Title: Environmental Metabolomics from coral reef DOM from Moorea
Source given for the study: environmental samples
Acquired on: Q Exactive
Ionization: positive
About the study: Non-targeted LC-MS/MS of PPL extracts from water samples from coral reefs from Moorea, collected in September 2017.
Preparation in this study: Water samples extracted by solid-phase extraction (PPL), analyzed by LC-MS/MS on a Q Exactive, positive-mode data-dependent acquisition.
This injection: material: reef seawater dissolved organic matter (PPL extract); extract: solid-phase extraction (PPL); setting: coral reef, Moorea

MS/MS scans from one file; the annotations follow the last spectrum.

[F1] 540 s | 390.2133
83.0494 8 = C5H7O+
85.0286 2
95.0857 3
101.0599 17 = C5H9O2+
111.0443 50 = C6H7O2+
123.0806 2
129.0548 22 = C6H9O3+
141.0912 2
147.0654 5 = C6H11O4+
169.0863 17 = C9H13O3+
187.0968 100 = C9H15O4+
227.1282 12 = C12H19O4+
245.1386 8 = C12H21O5+
289.0679 1
290.0718 3
373.1866 95 = C18H29O8+
[F2] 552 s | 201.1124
81.0701 2
83.0494 22 = C5H7O+
85.0286 2
95.0856 4
97.0650 13 = C6H9O+
105.0701 1
107.0855 1
109.1014 1
111.0442 100 = C6H7O2+
115.0755 49 = C6H11O2+
123.0806 3
123.1167 1
129.0548 54 = C6H9O3+
131.0860 1
133.1014 2
141.0912 3
141.1279 1
143.0706 19 = C7H11O3+
145.1012 2
151.1128 1
154.0086 2
159.0811 1
159.1172 1
161.0811 12 = C7H13O4+
169.0862 5 = C9H13O3+
173.1325 1
201.1122 43 = precursor
[F3] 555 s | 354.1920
79.0545 12 = C6H7+
81.0701 8 = C6H9+
91.0544 31 = C7H7+
105.0701 17 = C8H9+
107.0492 9
115.0544 10 = C9H7+
117.0700 28 = C9H9+
128.0622 19 = C10H8+•
129.0700 33 = C10H9+
131.0857 29 = C10H11+
141.0701 85 = C11H9+
143.0858 21 = C11H11+
145.0650 18 = C10H9O+
145.1014 15 = C11H13+
154.0779 49 = C12H10+•
155.0857 13 = C12H11+
157.1013 8 = C12H13+
159.0807 20 = C11H11O+
159.1172 11 = C12H15+
167.0856 8 = C13H11+
169.1015 100 = C13H13+
171.1171 11 = C13H15+
173.0600 8
179.0857 11 = C14H11+
187.1118 16 = C13H15O+
197.0964 32
201.1276 36 = C14H17O+
229.1227 64 = C15H17O2+
[F4] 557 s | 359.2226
81.0701 34 = C6H9+
93.0700 31 = C7H9+
95.0857 30 = C7H11+
105.0701 38 = C8H9+
107.0857 32 = C8H11+
109.1014 100 = C8H13+
119.0857 34 = C9H11+
131.0857 39 = C10H11+
133.1013 27 = C10H13+
143.0857 37 = C11H11+
145.1014 47 = C11H13+
147.1170 19 = C11H15+
155.0856 33 = C12H11+
157.1015 41 = C12H13+
159.1171 32 = C12H15+
169.1015 42 = C13H13+
171.1171 34 = C13H15+
173.0965 19 = C12H13O+
173.1327 20 = C13H17+
183.1172 36 = C14H15+
185.1327 34 = C14H17+
187.1484 21 = C14H19+
197.1327 52 = C15H17+
211.1485 24 = C16H19+
215.1433 24 = C15H19O+
253.1955 34 = C19H25+
271.2058 22 = C19H27O+
281.1902 20 = C20H25O+
[F5] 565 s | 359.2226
81.0702 75 = C6H9+
91.0543 48 = C7H7+
93.0701 70 = C7H9+
95.0857 69 = C7H11+
105.0701 100 = C8H9+
107.0858 82 = C8H11+
109.1014 93 = C8H13+
119.0857 82 = C9H11+
131.0856 65 = C10H11+
133.1013 56 = C10H13+
143.0859 59 = C11H11+
145.1015 88 = C11H13+
155.0858 60 = C12H11+
157.1015 89 = C12H13+
159.1174 54 = C12H15+
169.1010 58 = C13H13+
171.1171 56 = C13H15+
173.0961 58 = C12H13O+
183.1169 58 = C14H15+
195.1173 48 = C15H15+
197.1328 95 = C15H17+
223.9897 51
225.1280 56 = C16H17O+
243.1382 57
281.1539 46
281.1903 54
299.2007 93
359.2227 59 = precursor
[F6] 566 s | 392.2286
83.0492 8 = C5H7O+
97.0648 6 = C6H9O+
101.0597 2
111.0441 75 = C6H7O2+
115.0753 33 = C6H11O2+
129.0546 15 = C6H9O3+
143.0703 78 = C7H11O3+
161.0809 27 = C7H13O4+
183.1017 12 = C10H15O3+
215.1280 100 = C11H19O4+
233.1382 2
325.1643 2
361.1858 4 = C17H29O8+
[F7] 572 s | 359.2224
81.0701 63 = C6H9+
91.0543 42 = C7H7+
93.0700 57 = C7H9+
95.0856 63 = C7H11+
105.0701 82 = C8H9+
107.0857 49 = C8H11+
109.1014 82 = C8H13+
119.0857 70 = C9H11+
121.1014 39 = C9H13+
131.0857 73 = C10H11+
133.1014 49 = C10H13+
143.0858 79 = C11H11+
145.1014 76 = C11H13+
155.0857 60 = C12H11+
157.1015 74 = C12H13+
159.1170 57 = C12H15+
169.1013 52 = C13H13+
171.1170 54 = C13H15+
183.1170 58 = C14H15+
185.1328 46 = C14H17+
197.1328 100 = C15H17+
211.1488 38 = C16H19+
215.1435 41 = C15H19O+
225.1278 57 = C16H17O+
243.1383 62
253.1954 50
281.1897 56
299.2005 51
[F8] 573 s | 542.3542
81.0702 7 = C6H9+
83.0494 2
83.0857 4
87.0443 4
89.0599 37 = C4H9O2+
93.0701 3
95.0857 4 = C7H11+
97.0649 2
97.1013 10 = C7H13+
99.0442 13 = C5H7O2+
107.0858 2
109.1013 2
111.1169 7 = C8H15+
117.0548 100 = C5H9O3+
121.1013 7 = C9H13+
133.0861 30 = C6H13O3+
139.1119 19 = C9H15O+
161.0812 13 = C7H13O4+
171.1382 35 = C10H19O2+
177.1125 8 = C8H17O4+
183.1383 46 = C11H19O2+
211.1697 2
221.1375 2
327.2012 11 = C14H31O8+
355.1948 2
447.3467 4
507.3895 3
542.3563 6 = precursor
[F9] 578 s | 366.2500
79.0545 2
81.0701 8 = C6H9+
83.0494 2
87.0442 5 = C4H7O2+
89.0599 5 = C4H9O2+
93.0701 5 = C7H9+
95.0856 5 = C7H11+
97.0649 4 = C6H9O+
97.1014 9 = C7H13+
99.0442 24 = C5H7O2+
102.0551 2
107.0857 2
111.1170 6 = C8H15+
117.0548 69 = C5H9O3+
119.0854 2
121.0649 5 = C8H9O+
121.1014 11 = C9H13+
139.1119 41 = C9H15O+
151.0967 4
161.0812 10 = C7H13O4+
163.1119 5 = C11H15O+
171.1382 27 = C10H19O2+
177.1278 3
179.0917 14 = C7H15O5+
183.1383 100 = C11H19O2+
271.2057 3
289.1432 2
317.2036 2
[F10] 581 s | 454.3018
81.0701 4
83.0858 2
89.0598 8 = C4H9O2+
93.0700 3
95.0856 2
97.0649 2
97.1013 3
99.0441 7 = C5H7O2+
107.0858 2
111.1168 2
117.0547 100 = C5H9O3+
121.1013 5 = C9H13+
133.0861 8 = C6H13O3+
139.1119 14 = C9H15O+
149.1327 5 = C11H17+
161.0812 13 = C7H13O4+
167.1432 4 = C11H19O+
171.1382 13 = C10H19O2+
183.1382 22 = C11H19O2+
199.1696 2
211.1694 12 = C13H23O2+
239.1488 5 = C10H23O6+
249.1332 3
327.1591 2
405.1936 2
405.2854 2
447.3469 2
454.3036 2 = precursor
[F11] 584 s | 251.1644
81.0702 3 = C6H9+
91.0543 4 = C7H7+
93.0700 4 = C7H9+
95.0856 4 = C7H11+
105.0701 3 = C8H9+
107.0857 5 = C8H11+
119.0856 3
121.0650 4 = C8H9O+
121.1014 4 = C9H13+
131.0858 5 = C10H11+
133.1014 4 = C10H13+
135.0805 5 = C9H11O+
135.1170 3
139.0391 15 = C7H7O3+
145.1014 5 = C11H13+
149.0965 4 = C10H13O+
159.1172 4 = C12H15+
173.1327 7 = C13H17+
177.0914 4 = C11H13O2+
177.1277 14 = C12H17O+
191.1068 5 = C12H15O2+
191.1433 10 = C13H19O+
195.1019 75 = C11H15O3+
205.1591 5 = C14H21O+
219.1038 3
219.1383 12 = C14H19O2+
233.1541 5 = C15H21O2+
251.1646 100 = precursor
[F12] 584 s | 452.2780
81.0701 28 = C6H9+
83.0858 19 = C6H11+
89.0599 27 = C4H9O2+
93.0700 18 = C7H9+
95.0857 31 = C7H11+
99.0441 15 = C5H7O2+
102.0552 13 = C4H8NO2+
107.0857 19 = C8H11+
109.1014 27 = C8H13+
119.0857 13 = C9H11+
121.1014 15 = C9H13+
123.1171 14 = C9H15+
133.0862 24 = C6H13O3+
133.1018 14 = C10H13+
135.1173 13 = C10H15+
145.1012 13 = C11H13+
239.1487 26
280.2644 16 = C18H34NO+
283.1334 13
297.1486 14
311.2580 100 = C19H35O3+
325.1765 14
343.1541 18
375.1795 14
385.2023 17
403.1674 21
403.2213 17
447.3479 15

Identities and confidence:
F1 (390.2133): The ion is C18H32NO8+. Class: Carboxylic acids and derivatives.
F2 (201.1124): The ion is C10H17O4+.
F3 (354.1920): Level 3: related to the [M+NH4]+ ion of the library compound, C=C(C)C(=O)OC1CC(CO)CCCC(CO)=CC2OC(=O)C(=C)C21, with -CH2 (-14.0157 Da). So [M+NH4]+ of C18H24O6. Treat the relationship as a lead only.
F4 (359.2226): The ion is C22H31O4+.
F5 (359.2226): Level 3: related to the [M+H-H2O]+ ion of Iloprost, CC#CCC(C)C(O)C=CC1C(O)CC2CC(=CCCCC(=O)O)CC21, with +O (+15.9949 Da). Ion formula C22H31O4+. The scaffold is a hypothesis.
F6 (392.2286): C18H34NO8+; most likely C18H30O8 as [M+NH4]+. No structure assigned.
Possible structures for C18H30O8 [M+NH4]+ (probability): 27% COC(=O)CCCCC(=O)OCCCCOC(=O)CCCCC(=O)OC; 73% something else
F7 (359.2224): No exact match. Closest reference: Iloprost, CC#CCC(C)C(O)C=CC1C(O)CC2CC(=CCCCC(=O)O)CC21 ([M+H-H2O]+ 343.2268), shifted by +15.9949 (+O). That gives C22H31O4+. Treat the relationship as a lead only.
F8 (542.3542): C25H52NO11+; most likely C25H48O11 as [M+NH4]+. No structure assigned.
F9 (366.2500): C17H36NO7+; most likely C17H32O7 as [M+NH4]+. No structure assigned. Class: Carboxylic acids and derivatives.
F10 (454.3018): C21H44NO9+; most likely C21H40O9 as [M+NH4]+. No structure assigned.
Possible structures for C21H40O9 [M+NH4]+ (probability): 15% COC(=O)CCCCCCCCOCCOCCOCCOCCOCC(=O)OC (in silico); 85% something else
F11 (251.1644): The ion is C15H23O3+.
F12 (452.2780): Level 3: LPE 16:1 | C21H42NO7P | [M+H]+.
